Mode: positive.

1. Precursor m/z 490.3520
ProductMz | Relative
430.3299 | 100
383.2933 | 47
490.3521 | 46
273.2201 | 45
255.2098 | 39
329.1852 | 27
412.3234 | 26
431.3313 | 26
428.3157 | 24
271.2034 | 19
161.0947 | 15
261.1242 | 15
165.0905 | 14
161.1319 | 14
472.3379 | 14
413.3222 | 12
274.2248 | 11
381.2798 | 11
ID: Ion C29H48NO5+, likely [M+H]+ of C29H47NO5; structure open. Likely class: Steroids and steroid derivatives. (p = 0.90). RT = 6.6 min.
Peak formulas, by exact mass: 161.0947: C11H13O+; 161.1319: C12H17+; 165.0905: C10H13O2+; 255.2098: C19H27+; 271.2034: C19H27O+; 273.2201: C19H29O+; 381.2798: C26H37O2+; 383.2933: C26H39O2+; 412.3234: C27H42NO2+; 413.3222: C24H45O5+; 428.3157: C27H42NO3+; 430.3299: C27H44NO3+; 472.3379: C29H46NO4+; 490.3521: precursor
Chance of each structure for C29H47NO5 [M+H]+: 15% CC(=O)OC1CC(CO)CNC12OC1CC3C4CCC5CC(O)CCC5(C)C4CCC3(C)C1C2C (in silico); 3% CC(=O)OC1CCC2(C)C(CCC3C2CCC2(C)C3CC3OC4(NCC(CO)CC4O)C(C)C32)C1 (in silico); 82% other

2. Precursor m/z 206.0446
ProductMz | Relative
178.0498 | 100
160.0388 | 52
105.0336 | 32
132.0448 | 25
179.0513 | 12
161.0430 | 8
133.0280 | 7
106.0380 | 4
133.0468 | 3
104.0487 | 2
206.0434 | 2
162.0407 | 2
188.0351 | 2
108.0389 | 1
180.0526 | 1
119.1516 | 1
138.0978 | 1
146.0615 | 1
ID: Formula C10H7NO4, ion [M+H]+. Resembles xanthurenic acid (c1c(C(=O)O)nc2c(O)cccc2c1O) but not peak for peak; possibly an isomer. Alternative with the same formula: 6-hydroxykynurenic acid (O=C(O)c1cc(=O)c2cc(O)ccc2[nH]1). Belongs to Organoheterocyclic compounds > Quinolines and derivatives. RT = 1.7 min.
Peak formulas, by exact mass: 104.0487: C7H6N+; 132.0448: C8H6NO+; 160.0388: C9H6NO2+; 178.0498: C9H8NO3+; 206.0434: precursor

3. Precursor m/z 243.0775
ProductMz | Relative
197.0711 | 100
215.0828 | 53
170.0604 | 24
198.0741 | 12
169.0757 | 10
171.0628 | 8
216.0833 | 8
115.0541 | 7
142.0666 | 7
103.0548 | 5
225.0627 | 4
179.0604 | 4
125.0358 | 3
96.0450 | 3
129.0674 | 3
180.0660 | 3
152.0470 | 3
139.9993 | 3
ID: Ion C13H11N2O3+, likely [M+H]+ of C13H10N2O3; structure open. (p = 0.98). RT = 2.7 min.
Peak formulas, by exact mass: 103.0548: C8H7+; 115.0541: C9H7+; 169.0757: C11H9N2+; 170.0604: C11H8NO+; 197.0711: C12H9N2O+; 215.0828: C12H11N2O2+
Chance of each structure for C13H10N2O3 [M+H]+: 8% Cc1nc(C(=O)O)cc2c1[nH]c1ccc(O)cc12 (in silico); 4% 5-(6-hydroxy-1H-indol-3-yl)-1H-pyrrole-2-carboxylic acid, O=C(O)c1ccc(-c2c[nH]c3cc(O)ccc23)[nH]1; 3% Cc1nc(C(=O)O)cc2c1[nH]c1cc(O)ccc12 (in silico); 3% 5-(4-hydroxy-1H-indol-3-yl)-1H-pyrrole-2-carboxylic acid, O=C(O)c1ccc(-c2c[nH]c3cccc(O)c23)[nH]1; 82% other

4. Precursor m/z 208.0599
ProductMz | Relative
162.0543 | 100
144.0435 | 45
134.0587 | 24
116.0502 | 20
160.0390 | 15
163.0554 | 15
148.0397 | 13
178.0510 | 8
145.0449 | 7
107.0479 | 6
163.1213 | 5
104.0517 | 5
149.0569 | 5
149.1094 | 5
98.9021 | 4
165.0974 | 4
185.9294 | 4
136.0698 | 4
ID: Ion C10H10NO4+, likely [M+H]+ of C10H9NO4; structure open. Likely class: Indoles and derivatives. (p = 0.94). RT = 2.0 min.
Peak formulas, by exact mass: 107.0479: C7H7O+; 116.0502: C8H6N+; 134.0587: C8H8NO+; 144.0435: C9H6NO+; 148.0397: C8H6NO2+; 160.0390: C9H6NO2+; 162.0543: C9H8NO2+; 178.0510: C9H8NO3+
Chance of each structure for C10H9NO4 [M+H]+: 14% 2-(7-hydroxy-2-oxo-1,3-dihydroindol-3-yl)acetic acid, O=C(O)CC1C(=O)Nc2c(O)cccc21; 5% 2-(6-hydroxy-2-oxo-1,3-dihydroindol-3-yl)acetic acid, O=C(O)CC1C(=O)Nc2cc(O)ccc21; 3% 2-(5-hydroxy-2-oxo-1,3-dihydroindol-3-yl)acetic acid, O=C(O)CC1C(=O)Nc2ccc(O)cc21 (in silico); 78% other

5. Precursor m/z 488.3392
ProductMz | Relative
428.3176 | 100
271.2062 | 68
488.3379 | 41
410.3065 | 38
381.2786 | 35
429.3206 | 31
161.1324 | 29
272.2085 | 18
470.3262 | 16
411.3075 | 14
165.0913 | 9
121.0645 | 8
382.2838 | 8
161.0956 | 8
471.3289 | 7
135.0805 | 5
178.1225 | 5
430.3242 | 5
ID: Ion C29H46NO5+, likely [M+H]+ of C29H45NO5; structure open. Likely class: Steroids and steroid derivatives. (p = 0.97). RT = 6.5 min.
Peak formulas, by exact mass: 121.0645: C8H9O+; 135.0805: C9H11O+; 161.0956: C11H13O+; 161.1324: C12H17+; 165.0913: C10H13O2+; 178.1225: C11H16NO+; 271.2062: C19H27O+; 381.2786: C26H37O2+; 410.3065: C27H40NO2+; 428.3176: C27H42NO3+; 470.3262: C29H44NO4+; 488.3379: precursor

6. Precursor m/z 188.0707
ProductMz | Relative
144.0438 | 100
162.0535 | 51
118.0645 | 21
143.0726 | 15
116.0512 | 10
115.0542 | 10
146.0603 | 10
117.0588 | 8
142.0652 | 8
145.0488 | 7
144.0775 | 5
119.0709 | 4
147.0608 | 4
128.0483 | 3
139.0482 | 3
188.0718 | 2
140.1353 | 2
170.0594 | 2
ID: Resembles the [M+H]+ spectrum of Methyl indole-3-carboxylate (COC(=O)c1c[nH]c2ccccc12, m/z 176.0706); the precursor differs by +C. Likely C11H9NO2, observed as [M+H]+. Treat the relationship as a lead only. RT = 0.9 min.
Peak formulas, by exact mass: 118.0645: C8H8N+; 128.0483: C9H6N+; 144.0438: C9H6NO+; 146.0603: C9H8NO+; 162.0535: C9H8NO2+; 188.0718: precursor

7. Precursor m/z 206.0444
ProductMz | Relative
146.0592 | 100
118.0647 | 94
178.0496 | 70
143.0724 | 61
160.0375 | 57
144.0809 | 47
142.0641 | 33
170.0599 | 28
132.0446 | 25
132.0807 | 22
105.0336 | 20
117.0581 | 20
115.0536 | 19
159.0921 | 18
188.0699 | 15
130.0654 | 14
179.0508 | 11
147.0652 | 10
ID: Ion C10H8NO4+, likely [M+H]+ of C10H7NO4; structure open. (p = 0.98). RT = 1.3 min.
Peak formulas, by exact mass: 105.0336: C7H5O+; 115.0536: C9H7+; 117.0581: C8H7N+•; 118.0647: C8H8N+; 132.0446: C8H6NO+; 178.0496: C9H8NO3+
Chance of each structure for C10H7NO4 [M+H]+: 23% xanthurenic acid, O=C(O)c1cc(O)c2cccc(O)c2n1; 3% 3-hydroxykynurenic acid, O=C(O)c1[nH]c2ccccc2c(=O)c1O; 74% other

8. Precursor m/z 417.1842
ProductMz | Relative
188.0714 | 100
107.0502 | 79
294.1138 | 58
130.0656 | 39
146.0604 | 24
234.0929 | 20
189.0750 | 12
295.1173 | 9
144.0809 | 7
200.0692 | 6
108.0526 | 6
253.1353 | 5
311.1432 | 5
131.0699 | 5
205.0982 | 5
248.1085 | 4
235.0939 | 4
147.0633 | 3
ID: Ion C25H25N2O4+, likely [M+H]+ of C25H24N2O4; structure open. (p = 0.99). RT = 5.0 min.
Peak formulas, by exact mass: 107.0502: C7H7O+; 130.0656: C9H8N+; 144.0809: C10H10N+; 146.0604: C9H8NO+; 188.0714: C11H10NO2+; 200.0692: C12H10NO2+; 205.0982: C11H13N2O2+; 248.1085: C17H14NO+; 294.1138: C18H16NO3+; 311.1432: C23H19O+

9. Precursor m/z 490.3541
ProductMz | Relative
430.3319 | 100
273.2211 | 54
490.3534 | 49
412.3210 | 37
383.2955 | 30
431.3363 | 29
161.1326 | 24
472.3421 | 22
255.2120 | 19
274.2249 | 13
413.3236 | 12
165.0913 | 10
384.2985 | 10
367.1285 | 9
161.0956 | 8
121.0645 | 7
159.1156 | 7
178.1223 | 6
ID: Ion C29H48NO5+, likely [M+H]+ of C29H47NO5; structure open. Likely class: Steroids and steroid derivatives. (p = 0.94). RT = 6.1 min.
Peak formulas, by exact mass: 121.0645: C8H9O+; 159.1156: C12H15+; 161.0956: C11H13O+; 161.1326: C12H17+; 165.0913: C10H13O2+; 178.1223: C11H16NO+; 255.2120: C19H27+; 273.2211: C19H29O+; 383.2955: C26H39O2+; 412.3210: C27H42NO2+; 430.3319: C27H44NO3+; 472.3421: C29H46NO4+; 490.3534: precursor
Chance of each structure for C29H47NO5 [M+H]+: 15% CC(=O)OC1CC(CO)CNC12OC1CC3C4CCC5CC(O)CCC5(C)C4CCC3(C)C1C2C (in silico); 3% CC(=O)OC1CCC2(C)C(CCC3C2CCC2(C)C3CC3OC4(NCC(CO)CC4O)C(C)C32)C1 (in silico); 82% other

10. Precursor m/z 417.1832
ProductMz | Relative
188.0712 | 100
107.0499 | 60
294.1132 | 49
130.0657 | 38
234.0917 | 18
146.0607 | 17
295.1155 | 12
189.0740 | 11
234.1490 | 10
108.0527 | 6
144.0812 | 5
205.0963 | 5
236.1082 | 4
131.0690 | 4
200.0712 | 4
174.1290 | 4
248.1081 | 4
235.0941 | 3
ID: Ion C25H25N2O4+, likely [M+H]+ of C25H24N2O4; structure open. (p = 0.99). RT = 5.0 min.
Peak formulas, by exact mass: 107.0499: C7H7O+; 130.0657: C9H8N+; 144.0812: C10H10N+; 146.0607: C9H8NO+; 188.0712: C11H10NO2+; 205.0963: C11H13N2O2+; 234.0917: C16H12NO+; 236.1082: C16H14NO+; 294.1132: C18H16NO3+

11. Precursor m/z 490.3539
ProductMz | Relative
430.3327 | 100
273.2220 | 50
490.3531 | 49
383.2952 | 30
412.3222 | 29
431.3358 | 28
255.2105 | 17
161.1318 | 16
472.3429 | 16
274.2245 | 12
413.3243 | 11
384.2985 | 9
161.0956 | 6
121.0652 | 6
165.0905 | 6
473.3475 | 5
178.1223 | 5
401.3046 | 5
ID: The ion is C29H48NO5+. Likely class: Steroids and steroid derivatives. (p = 1.00). RT = 6.1 min.
Peak formulas, by exact mass: 121.0652: C8H9O+; 161.0956: C11H13O+; 161.1318: C12H17+; 165.0905: C10H13O2+; 178.1223: C11H16NO+; 255.2105: C19H27+; 273.2220: C19H29O+; 383.2952: C26H39O2+; 401.3046: C26H41O3+; 412.3222: C27H42NO2+; 430.3327: C27H44NO3+; 472.3429: C29H46NO4+; 490.3531: precursor

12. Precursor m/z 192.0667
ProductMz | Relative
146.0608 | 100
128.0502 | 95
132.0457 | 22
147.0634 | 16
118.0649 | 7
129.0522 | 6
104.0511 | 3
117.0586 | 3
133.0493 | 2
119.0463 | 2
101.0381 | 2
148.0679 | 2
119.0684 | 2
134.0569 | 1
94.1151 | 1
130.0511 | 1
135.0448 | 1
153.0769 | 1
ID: Putatively (2-oxo-2,3-dihydro-1H-indol-3-yl)acetic acid (C10H9NO3, [M+H]+): c12ccccc1C(CC(=O)O)C(O)=N2 A positional isomer or stereoisomer could give the same spectrum. (Organoheterocyclic compounds / Indoles and derivatives). RT = 3.0 min.
Peak formulas, by exact mass: 101.0381: C8H5+; 118.0649: C8H8N+; 128.0502: C9H6N+; 146.0608: C9H8NO+

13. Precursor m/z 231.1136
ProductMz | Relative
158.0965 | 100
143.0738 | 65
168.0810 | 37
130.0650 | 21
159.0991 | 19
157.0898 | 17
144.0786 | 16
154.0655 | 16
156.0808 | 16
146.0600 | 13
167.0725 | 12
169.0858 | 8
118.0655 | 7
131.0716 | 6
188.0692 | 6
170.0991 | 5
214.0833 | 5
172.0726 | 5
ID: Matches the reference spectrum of Tetrahydroharman-3-carboxylic acid. Formula C13H14N2O2, ion [M+H]+, structure [nH]1c2c(c3ccccc13)CC(C(=O)O)NC2C. Belongs to Harmala alkaloids. RT = 2.8 min.
Peak formulas, by exact mass: 118.0655: C8H8N+; 130.0650: C9H8N+ indolylmethyl (quinolinium); 143.0738: C10H9N+•; 146.0600: C9H8NO+; 154.0655: C11H8N+; 156.0808: C11H10N+; 158.0965: C11H12N+; 167.0725: C12H9N+•; 168.0810: C12H10N+; 188.0692: C11H10NO2+

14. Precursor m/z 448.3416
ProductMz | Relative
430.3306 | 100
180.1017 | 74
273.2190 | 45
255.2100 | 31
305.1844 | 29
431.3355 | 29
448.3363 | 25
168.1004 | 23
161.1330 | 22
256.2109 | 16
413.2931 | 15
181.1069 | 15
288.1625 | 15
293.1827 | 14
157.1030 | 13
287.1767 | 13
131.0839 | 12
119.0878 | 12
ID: The ion is C27H46NO4+. Likely class: Steroids and steroid derivatives. (p = 0.99). RT = 6.0 min.
Peak formulas, by exact mass: 161.1330: C12H17+; 168.1004: C9H14NO2+; 180.1017: C10H14NO2+; 255.2100: C19H27+; 273.2190: C19H29O+; 430.3306: C27H44NO3+; 448.3363: precursor

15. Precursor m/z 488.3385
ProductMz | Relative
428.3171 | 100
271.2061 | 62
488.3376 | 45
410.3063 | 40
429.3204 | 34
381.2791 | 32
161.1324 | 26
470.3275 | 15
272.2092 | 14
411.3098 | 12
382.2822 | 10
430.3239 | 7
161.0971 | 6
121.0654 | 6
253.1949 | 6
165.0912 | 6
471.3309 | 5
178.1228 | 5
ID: Ion C29H46NO5+, likely [M+H]+ of C29H45NO5; structure open. Likely class: Steroids and steroid derivatives. (p = 0.97). RT = 6.5 min.
Peak formulas, by exact mass: 121.0654: C8H9O+; 161.0971: C11H13O+; 161.1324: C12H17+; 165.0912: C10H13O2+; 178.1228: C11H16NO+; 253.1949: C19H25+; 271.2061: C19H27O+; 381.2791: C26H37O2+; 410.3063: C27H40NO2+; 428.3171: C27H42NO3+; 470.3275: C29H44NO4+; 488.3376: precursor

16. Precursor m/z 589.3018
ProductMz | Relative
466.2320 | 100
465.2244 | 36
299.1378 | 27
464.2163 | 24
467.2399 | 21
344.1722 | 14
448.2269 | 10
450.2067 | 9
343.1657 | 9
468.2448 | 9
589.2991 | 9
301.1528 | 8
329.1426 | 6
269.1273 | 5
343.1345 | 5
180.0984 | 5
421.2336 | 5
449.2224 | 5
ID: Ion C33H41N4O6+, likely [M+H]+ of C33H40N4O6; structure open. Likely class: Tetrapyrroles and derivatives. (p = 0.93). RT = 6.0 min.
Peak formulas, by exact mass: 180.0984: C5H14N3O4+; 269.1273: C16H17N2O2+; 299.1378: C17H19N2O3+; 301.1528: C17H21N2O3+; 329.1426: C13H21N4O6+; 343.1345: C23H19O3+; 343.1657: C19H23N2O4+; 344.1722: C19H24N2O4+•; 448.2269: C31H30NO2+; 449.2224: C30H29N2O2+; 450.2067: C30H28NO3+; 464.2163: C26H30N3O5+; 465.2244: C28H33O6+; 466.2320: C26H32N3O5+; 589.2991: precursor
Chance of each structure for C33H40N4O6 [M+H]+: 12% CC=C1C(=CC2=NC(=Cc3[nH]c(CC4NC(=O)C(CC)=C4C)c(C)c3CCC(=O)O)C(CCC(=O)O)=C2C)NC(=O)C1C (in silico); 88% other

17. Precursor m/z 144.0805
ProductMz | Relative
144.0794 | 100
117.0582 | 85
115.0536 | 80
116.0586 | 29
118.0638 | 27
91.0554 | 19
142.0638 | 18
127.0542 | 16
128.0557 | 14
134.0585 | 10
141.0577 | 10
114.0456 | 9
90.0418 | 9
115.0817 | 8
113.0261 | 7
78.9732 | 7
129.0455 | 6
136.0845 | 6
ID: The ion is C10H10N+. Likely class: Indoles and derivatives. (p = 1.00). RT = 1.5 min.
Peak formulas, by exact mass: 114.0456: C9H6+•; 115.0536: C9H7+; 117.0582: C8H7N+•; 127.0542: C10H7+; 144.0794: precursor

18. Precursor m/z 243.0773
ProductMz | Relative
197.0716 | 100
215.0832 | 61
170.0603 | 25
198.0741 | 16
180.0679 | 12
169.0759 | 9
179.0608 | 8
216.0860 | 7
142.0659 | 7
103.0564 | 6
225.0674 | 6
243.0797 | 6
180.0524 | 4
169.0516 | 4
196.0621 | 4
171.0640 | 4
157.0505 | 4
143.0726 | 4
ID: Ion C13H11N2O3+, likely [M+H]+ of C13H10N2O3; structure open. (p = 0.97). RT = 2.7 min.
Peak formulas, by exact mass: 142.0659: C10H8N+; 169.0759: C11H9N2+; 170.0603: C11H8NO+; 179.0608: C12H7N2+; 180.0679: C12H8N2+•; 197.0716: C12H9N2O+
Chance of each structure for C13H10N2O3 [M+H]+: 8% Cc1nc(C(=O)O)cc2c1[nH]c1ccc(O)cc12 (in silico); 4% 5-(6-hydroxy-1H-indol-3-yl)-1H-pyrrole-2-carboxylic acid, O=C(O)c1ccc(-c2c[nH]c3cc(O)ccc23)[nH]1; 3% Cc1nc(C(=O)O)cc2c1[nH]c1cc(O)ccc12 (in silico); 3% 5-(4-hydroxy-1H-indol-3-yl)-1H-pyrrole-2-carboxylic acid, O=C(O)c1ccc(-c2c[nH]c3cccc(O)c23)[nH]1; 82% other

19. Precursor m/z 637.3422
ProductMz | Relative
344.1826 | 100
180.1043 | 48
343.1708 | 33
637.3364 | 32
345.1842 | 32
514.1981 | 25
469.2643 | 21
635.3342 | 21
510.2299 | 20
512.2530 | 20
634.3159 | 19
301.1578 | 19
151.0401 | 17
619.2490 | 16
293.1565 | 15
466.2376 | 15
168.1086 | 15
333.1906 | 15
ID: Level 4: C36H41FN8O2 | [M+H]+. RT = 5.5 min.
Peak formulas, by exact mass: 151.0401: C6H4FN4+; 180.1043: C10H13FN2+•; 293.1565: C20H20FN+•; 343.1708: C24H23O2+; 512.2530: C29H31FN7O+

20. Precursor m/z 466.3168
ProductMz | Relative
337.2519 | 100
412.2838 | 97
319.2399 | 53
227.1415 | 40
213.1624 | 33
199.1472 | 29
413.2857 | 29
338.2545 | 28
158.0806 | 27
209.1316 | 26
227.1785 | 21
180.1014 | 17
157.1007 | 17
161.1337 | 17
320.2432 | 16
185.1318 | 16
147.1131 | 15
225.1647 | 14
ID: [M+H]+ of glycocholic acid (C26H43NO6); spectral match. C1CC(C(C)CCC(=O)NCC(=O)O)C2(C)C(O)CC3C(C(O)CC4CC(O)CCC43C)C12 Isomers are not excluded. Belongs to Lipids and lipid-like molecules / Steroids and steroid derivatives. RT = 6.4 min.
Peak formulas, by exact mass: 157.1007: C12H13+; 158.0806: C7H12NO3+ (piece *C(C)CCC(=O)NCC(=O)O); 185.1318: C14H17+; 199.1472: C15H19+; 209.1316: C16H17+; 213.1624: C16H21+; 225.1647: C17H21+; 227.1415: C16H19O+; 227.1785: C17H23+; 319.2399: C24H31+; 337.2519: C24H33O+; 412.2838: C26H38NO3+

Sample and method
Sample origin: Homo sapiens
Instrument: maXis
Study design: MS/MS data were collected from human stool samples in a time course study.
Method: maXis instrument, MS/MS
Material: stool
Dataset: Human Stool Study from Human Stool
Tags: Human, Time Course, Stool
